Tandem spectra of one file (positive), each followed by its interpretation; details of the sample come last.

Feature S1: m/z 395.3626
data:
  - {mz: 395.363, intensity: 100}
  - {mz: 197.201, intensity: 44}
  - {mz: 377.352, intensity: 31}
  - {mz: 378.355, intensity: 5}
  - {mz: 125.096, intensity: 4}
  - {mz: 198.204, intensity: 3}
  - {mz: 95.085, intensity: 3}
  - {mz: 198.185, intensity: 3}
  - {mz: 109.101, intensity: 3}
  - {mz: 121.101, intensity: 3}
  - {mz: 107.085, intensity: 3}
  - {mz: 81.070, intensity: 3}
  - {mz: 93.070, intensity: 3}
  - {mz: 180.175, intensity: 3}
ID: Best ion formula, uncertain: C24H47N2O2+. Confidence 0.83. It comes off at 6.1 min.
Annotated peaks: 81.070 = C6H9+; 93.070 = C7H9+; 95.085 = C7H11+; 107.085 = C8H11+; 109.101 = C8H13+; 121.101 = C9H13+; 125.096 = C8H13O+; 180.175 = C12H22N+; 197.201 = C12H25N2+ loss of C12H22O2; 198.185 = C12H24NO+ loss of C12H23NO; 377.352 = C24H45N2O+ loss of H2O; 395.363 = precursor

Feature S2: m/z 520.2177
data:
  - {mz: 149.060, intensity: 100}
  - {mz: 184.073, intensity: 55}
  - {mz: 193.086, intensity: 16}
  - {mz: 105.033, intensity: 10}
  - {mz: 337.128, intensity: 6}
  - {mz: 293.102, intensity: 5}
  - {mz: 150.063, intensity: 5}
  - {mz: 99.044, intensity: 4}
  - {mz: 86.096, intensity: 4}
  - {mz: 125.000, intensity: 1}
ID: Formula C26H30O10 ([M+NH4]+), rings plus double bonds: 12. No structure assigned. It comes off at 6.2 min.
Annotated peaks: 99.044 = C5H7O2+; 105.033 = C7H5O+; 149.060 = C9H9O2+; 184.073 = C9H12O4+•; 193.086 = C11H13O3+; 293.102 = C15H17O6+; 337.128 = C17H21O7+ loss of C9H13NO3

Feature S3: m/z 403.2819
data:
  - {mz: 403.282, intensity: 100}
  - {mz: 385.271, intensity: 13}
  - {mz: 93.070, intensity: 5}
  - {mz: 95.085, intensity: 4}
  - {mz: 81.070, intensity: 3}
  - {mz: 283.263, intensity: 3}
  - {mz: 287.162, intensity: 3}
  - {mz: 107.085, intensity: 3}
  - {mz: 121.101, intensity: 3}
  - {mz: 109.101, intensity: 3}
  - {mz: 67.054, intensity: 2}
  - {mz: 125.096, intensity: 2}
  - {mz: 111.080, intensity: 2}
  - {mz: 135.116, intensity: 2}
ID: Likely formula C23H40O4 ([M+Na]+, ion C23H40NaO4+). Confidence 0.91. It comes off at 6.2 min.
Annotated peaks: 67.054 = C5H7+; 81.070 = C6H9+; 93.070 = C7H9+; 95.085 = C7H11+; 107.085 = C8H11+; 109.101 = C8H13+; 111.080 = C7H11O+; 121.101 = C9H13+; 125.096 = C8H13O+; 135.116 = C10H15+; 283.263 = C18H35O2+ loss of C5H5NaO2; 287.162 = C16H24NaO3+ loss of C7H16O; 385.271 = C23H38NaO3+ loss of H2O; 403.282 = precursor

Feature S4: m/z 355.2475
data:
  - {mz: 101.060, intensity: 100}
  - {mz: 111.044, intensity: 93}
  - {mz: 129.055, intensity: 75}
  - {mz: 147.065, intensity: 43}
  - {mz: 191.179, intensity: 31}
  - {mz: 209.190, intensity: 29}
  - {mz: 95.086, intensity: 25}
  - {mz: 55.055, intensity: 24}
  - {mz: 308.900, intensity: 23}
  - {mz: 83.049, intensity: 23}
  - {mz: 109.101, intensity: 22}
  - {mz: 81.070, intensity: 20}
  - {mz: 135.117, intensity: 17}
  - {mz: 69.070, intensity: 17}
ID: Composition C20H35O5+; not identified further. Confidence 0.98. It comes off at 6.3 min.
Annotated peaks: 55.055 = C4H7+; 69.070 = C5H9+; 81.070 = C6H9+; 83.049 = C5H7O+; 95.086 = C7H11+; 101.060 = C5H9O2+; 109.101 = C8H13+; 111.044 = C6H7O2+; 129.055 = C6H9O3+; 135.117 = C10H15+; 147.065 = C6H11O4+; 191.179 = C14H23+ loss of C6H12O5; 209.190 = C14H25O+ loss of C6H10O4

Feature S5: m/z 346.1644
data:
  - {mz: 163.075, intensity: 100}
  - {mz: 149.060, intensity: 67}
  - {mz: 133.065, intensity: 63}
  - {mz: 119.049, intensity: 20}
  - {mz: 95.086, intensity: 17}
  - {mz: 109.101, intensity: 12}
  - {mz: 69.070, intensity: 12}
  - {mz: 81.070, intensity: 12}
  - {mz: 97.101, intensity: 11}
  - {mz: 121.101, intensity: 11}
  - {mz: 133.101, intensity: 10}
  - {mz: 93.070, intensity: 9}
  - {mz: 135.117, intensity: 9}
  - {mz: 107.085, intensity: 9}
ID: Likely formula C19H20O5 ([M+NH4]+, ion C19H24NO5+). Confidence 0.99. It comes off at 6.3 min.
Annotated peaks: 69.070 = C5H9+; 81.070 = C6H9+; 93.070 = C7H9+; 95.086 = C7H11+; 97.101 = C7H13+; 107.085 = C8H11+; 109.101 = C8H13+; 119.049 = C8H7O+; 121.101 = C9H13+; 133.065 = C9H9O+; 133.101 = C10H13+; 135.117 = C10H15+; 149.060 = C9H9O2+ loss of C10H15NO3; 163.075 = C10H11O2+ loss of C9H13NO3

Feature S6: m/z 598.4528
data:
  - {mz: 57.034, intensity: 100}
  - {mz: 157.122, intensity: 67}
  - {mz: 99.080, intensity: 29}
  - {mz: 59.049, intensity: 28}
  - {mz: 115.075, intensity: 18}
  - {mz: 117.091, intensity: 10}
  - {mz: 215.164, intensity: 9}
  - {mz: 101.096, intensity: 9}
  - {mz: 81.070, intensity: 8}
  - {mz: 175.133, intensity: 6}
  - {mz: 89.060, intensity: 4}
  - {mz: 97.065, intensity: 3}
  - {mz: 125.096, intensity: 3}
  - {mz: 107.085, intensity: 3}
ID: Likely formula C30H60O10 ([M+NH4]+, ion C30H64NO10+). Confidence 0.93. It comes off at 6.5 min.
Candidates for C30H60O10 [M+NH4]+, with the chance of each: C=CCOCC(C)OCC(C)OCC(C)OCC(C)OCC(C)OCC(C)OCC(C)OCC(C)OCC(C)O (in silico): 0.18; C=CCOC(C)COC(C)COC(C)COC(C)COC(C)COC(C)COC(C)COC(C)COC(C)CO (in silico): 0.05; not listed: 0.77
Annotated peaks: 57.034 = C3H5O+; 59.049 = C3H7O+; 81.070 = C6H9+; 89.060 = C4H9O2+; 99.080 = C6H11O+; 101.096 = C6H13O+; 115.075 = C6H11O2+; 117.091 = C6H13O2+; 157.122 = C9H17O2+; 175.133 = C9H19O3+; 215.164 = C12H23O3+

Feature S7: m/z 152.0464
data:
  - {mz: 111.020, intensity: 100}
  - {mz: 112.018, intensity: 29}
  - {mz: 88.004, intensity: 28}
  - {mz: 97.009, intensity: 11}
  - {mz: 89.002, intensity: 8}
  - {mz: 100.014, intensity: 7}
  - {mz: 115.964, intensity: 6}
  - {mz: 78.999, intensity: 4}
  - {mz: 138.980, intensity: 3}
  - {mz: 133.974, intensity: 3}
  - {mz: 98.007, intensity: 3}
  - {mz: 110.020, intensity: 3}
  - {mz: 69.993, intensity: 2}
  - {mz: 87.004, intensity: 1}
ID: Not annotated. It comes off at 6.7 min.

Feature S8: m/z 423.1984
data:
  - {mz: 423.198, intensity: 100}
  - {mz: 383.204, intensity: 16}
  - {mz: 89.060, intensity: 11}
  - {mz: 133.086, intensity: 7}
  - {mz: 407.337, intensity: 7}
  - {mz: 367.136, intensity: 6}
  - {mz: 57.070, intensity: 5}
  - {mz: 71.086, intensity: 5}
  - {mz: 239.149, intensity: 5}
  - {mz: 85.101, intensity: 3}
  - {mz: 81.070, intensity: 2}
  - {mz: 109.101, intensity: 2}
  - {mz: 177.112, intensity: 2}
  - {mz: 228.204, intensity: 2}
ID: Likely formula C20H32O8 ([M+Na]+, ion C20H32NaO8+). Another ion of the same compound would help confirm this. Confidence 0.92. It comes off at 6.9 min.
Annotated peaks: 57.070 = C4H9+; 71.086 = C5H11+; 81.070 = C6H9+; 85.101 = C6H13+; 89.060 = C4H9O2+; 109.101 = C8H13+; 133.086 = C6H13O3+; 177.112 = C8H17O4+; 239.149 = C10H23O6+ loss of C10H9NaO2; 367.136 = C16H24NaO8+ loss of C4H8; 423.198 = precursor

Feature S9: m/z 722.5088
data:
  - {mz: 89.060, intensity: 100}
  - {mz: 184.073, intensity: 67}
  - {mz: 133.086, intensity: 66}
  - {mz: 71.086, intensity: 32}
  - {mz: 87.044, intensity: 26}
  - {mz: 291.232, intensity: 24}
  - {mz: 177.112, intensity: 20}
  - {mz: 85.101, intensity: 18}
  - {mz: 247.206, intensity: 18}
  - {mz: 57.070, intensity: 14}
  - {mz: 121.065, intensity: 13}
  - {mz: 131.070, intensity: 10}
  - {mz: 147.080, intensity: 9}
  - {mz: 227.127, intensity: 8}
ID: Level 4: C41H73NO7P+. It comes off at 7.0 min.
Annotated peaks: 57.070 = C4H9+; 71.086 = C5H11+; 85.101 = C6H13+; 87.044 = C4H7O2+; 121.065 = C8H9O+; 131.070 = C6H11O3+; 147.080 = C10H11O+; 184.073 = C5H15NO4P+; 227.127 = C12H19O4+; 247.206 = C17H27O+; 291.232 = C19H31O2+

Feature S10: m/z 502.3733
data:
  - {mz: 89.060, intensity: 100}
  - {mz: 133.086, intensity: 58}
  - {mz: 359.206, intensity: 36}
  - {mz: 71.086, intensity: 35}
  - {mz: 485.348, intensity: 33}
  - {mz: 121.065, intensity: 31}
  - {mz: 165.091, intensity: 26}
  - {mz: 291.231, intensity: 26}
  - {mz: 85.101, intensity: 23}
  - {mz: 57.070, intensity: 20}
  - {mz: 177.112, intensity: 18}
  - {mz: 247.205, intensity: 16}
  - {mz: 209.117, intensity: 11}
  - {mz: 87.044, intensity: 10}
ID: Composition C27H52NO7+; not identified further. Confidence 1.00. It comes off at 7.1 min.
Annotated peaks: 57.070 = C4H9+; 71.086 = C5H11+; 85.101 = C6H13+; 87.044 = C4H7O2+; 121.065 = C8H9O+; 165.091 = C10H13O2+; 209.117 = C12H17O3+; 247.205 = C17H27O+; 359.206 = C18H31O7+ loss of C9H21N; 485.348 = C27H49O7+ loss of NH3

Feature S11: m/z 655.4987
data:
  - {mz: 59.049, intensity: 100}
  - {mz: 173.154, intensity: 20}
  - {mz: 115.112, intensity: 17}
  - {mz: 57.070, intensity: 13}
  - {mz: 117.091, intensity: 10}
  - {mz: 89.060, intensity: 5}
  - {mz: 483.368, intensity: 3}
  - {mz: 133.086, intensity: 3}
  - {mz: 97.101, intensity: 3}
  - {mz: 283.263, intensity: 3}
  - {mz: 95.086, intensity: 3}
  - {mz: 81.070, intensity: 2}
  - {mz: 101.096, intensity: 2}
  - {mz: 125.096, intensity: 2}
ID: Likely formula C34H70O11 ([M+H]+, ion C34H71O11+). Confidence 0.98. It comes off at 7.6 min.
Candidates for C34H70O11 [M+H]+, with the chance of each: CCCCOC(C)COC(C)COC(C)COC(C)COC(C)COC(C)COC(C)COC(C)COC(C)COC(C)CO: 0.20; CCCCOCC(C)OCC(C)OCC(C)OCC(C)OCC(C)OCC(C)OCC(C)OCC(C)OCC(C)OCC(C)O (in silico): 0.05; not listed: 0.75
Annotated peaks: 57.070 = C4H9+; 59.049 = C3H7O+; 89.060 = C4H9O2+; 115.112 = C7H15O+; 117.091 = C6H13O2+; 173.154 = C10H21O2+

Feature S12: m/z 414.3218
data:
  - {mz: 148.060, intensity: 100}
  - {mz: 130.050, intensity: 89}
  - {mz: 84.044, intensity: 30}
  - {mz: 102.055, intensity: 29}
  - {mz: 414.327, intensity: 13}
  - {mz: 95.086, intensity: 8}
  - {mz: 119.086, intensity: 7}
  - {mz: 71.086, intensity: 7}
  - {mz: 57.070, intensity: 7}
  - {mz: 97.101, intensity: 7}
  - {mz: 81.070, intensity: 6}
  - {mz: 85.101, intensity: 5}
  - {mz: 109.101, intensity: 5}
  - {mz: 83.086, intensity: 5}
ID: [M+H]+ of Glu-C18:0 (C23H43NO5); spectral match. CCCCCCCCCCCCCCCCCC(=O)NC(CCC(=O)O)C(=O)O The spectrum does not place double bonds or branches. It comes off at 7.8 min.
Annotated peaks: 81.070 = C6H9+; 83.086 = C6H11+; 84.044 = C4H6NO+; 85.101 = C6H13+; 95.086 = C7H11+; 97.101 = C7H13+; 102.055 = C4H8NO2+; 109.101 = C8H13+; 119.086 = C9H11+; 130.050 = C5H8NO3+; 148.060 = C5H10NO4+

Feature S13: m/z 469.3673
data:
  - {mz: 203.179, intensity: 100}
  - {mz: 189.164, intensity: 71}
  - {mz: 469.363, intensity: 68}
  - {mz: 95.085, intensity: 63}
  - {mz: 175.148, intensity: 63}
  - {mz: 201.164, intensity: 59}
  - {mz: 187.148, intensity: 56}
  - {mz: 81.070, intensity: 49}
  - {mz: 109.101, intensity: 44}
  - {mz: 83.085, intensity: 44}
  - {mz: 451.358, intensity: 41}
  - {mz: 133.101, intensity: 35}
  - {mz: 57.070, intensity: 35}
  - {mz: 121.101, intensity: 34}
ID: [M+H]+ of C31H48O3. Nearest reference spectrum methyl betulonate, C=C(C)C1CCC2(C(=O)OC)CCC3(C)C(CCC4C5(C)CCC(=O)C(C)(C)C5CCC43C)C12; the fit is partial, so an isomer is as likely. It comes off at 8.9 min.
Annotated peaks: 81.070 = C6H9+; 83.085 = C6H11+; 95.085 = C7H11+; 109.101 = C8H13+; 121.101 = C9H13+; 133.101 = C10H13+; 175.148 = C13H19+; 187.148 = C14H19+; 189.164 = C14H21+; 201.164 = C15H21+; 203.179 = C15H23+; 451.358 = C31H47O2+ loss of H2O; 469.363 = precursor

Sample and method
Source given for the study: built environment
Instrument: Q Exactive
Method: C18 positive ESI Q Exactive Plus
Surface location: elevator_DoorClose
Setting: office building
Extract: 50% ethanol
Material: plastic surface swab
Study: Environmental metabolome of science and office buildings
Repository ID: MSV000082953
